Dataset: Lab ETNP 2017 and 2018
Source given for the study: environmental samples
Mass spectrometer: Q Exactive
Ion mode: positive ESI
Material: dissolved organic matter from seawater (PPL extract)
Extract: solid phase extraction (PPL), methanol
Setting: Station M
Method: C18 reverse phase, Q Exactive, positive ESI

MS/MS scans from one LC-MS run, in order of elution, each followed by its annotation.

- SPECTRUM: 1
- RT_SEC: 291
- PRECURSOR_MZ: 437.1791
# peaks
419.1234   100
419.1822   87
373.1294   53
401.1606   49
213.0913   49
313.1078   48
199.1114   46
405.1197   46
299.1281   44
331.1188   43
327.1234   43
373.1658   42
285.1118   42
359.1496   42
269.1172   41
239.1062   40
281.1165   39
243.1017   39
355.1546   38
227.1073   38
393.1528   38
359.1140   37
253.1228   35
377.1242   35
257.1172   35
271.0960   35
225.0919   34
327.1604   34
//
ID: No confident match or formula.

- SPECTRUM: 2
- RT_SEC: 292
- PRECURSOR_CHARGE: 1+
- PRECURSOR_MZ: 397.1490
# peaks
397.1482   100 precursor
287.1278   39 C17H19O4+
379.1368   38
301.1072   38 C17H17O5+
227.1066   36 C15H15O2+
333.1331   35 C18H21O6+
215.1071   31 C14H15O2+
319.1185   30 C17H19O6+
315.1234   29 C18H19O5+
229.1214   28 C15H17O2+
361.1250   28
351.1452   28
231.1023   28 C14H15O3+
245.1167   27 C15H17O3+
259.0968   27 C15H15O4+
273.1121   25 C16H17O4+
380.1334   24
333.1707   23
213.0913   22 C14H13O2+
291.1227   21 C16H19O5+
255.1013   21 C16H15O3+
201.0907   21 C13H13O2+
173.0965   21 C12H13O+
259.1328   20 C16H19O3+
241.1228   19 C16H17O2+
203.1064   19 C13H15O2+
301.1436   19 C18H21O4+
365.1280   19
//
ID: Likely formula C19H24O9 ([M+H]+, ion C19H25O9+). Confidence 0.92.
Ranked candidates for C19H24O9 [M+H]+: CC(O)(CO)C1OC(=O)C=C2C3(C)C(O)CC(O)C4(C)C(=O)OC(C43)C3OC231: 0.07; CC(CO)C1OC(=O)C=C2C3(C)C(O)C(O)C(O)C4(C)C(=O)OC(C43)C3OC213 (in silico): 0.07; none of these: 0.86

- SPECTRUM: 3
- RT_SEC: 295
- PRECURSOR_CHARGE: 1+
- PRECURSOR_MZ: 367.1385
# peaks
367.1374   100 precursor
349.1294   40 C18H21O7+
303.1230   33 C17H19O5+
243.1023   32 C15H15O3+
229.1221   28 C15H17O2+
215.1065   27 C14H15O2+
321.1346   25
261.1122   25 C15H17O4+
289.1078   25 C16H17O5+
303.1598   23
271.0970   22 C16H15O4+
157.1012   22 C12H13+
203.1058   21 C13H15O2+
331.1184   20 C18H19O6+
173.0964   20 C12H13O+
171.1170   20 C13H15+
285.1465   20
257.1175   19 C16H17O3+
275.1285   19 C16H19O4+
307.1194   19
201.0907   19 C13H13O2+
243.1386   18 C16H19O2+
289.1443   18 C17H21O4+
199.1119   18 C14H15O+
185.0963   18 C13H13O+
145.1014   17 C11H13+
217.1215   17 C14H17O2+
285.1161   17
//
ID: Likely formula C18H22O8 ([M+H]+, ion C18H23O8+). Confidence 0.95.
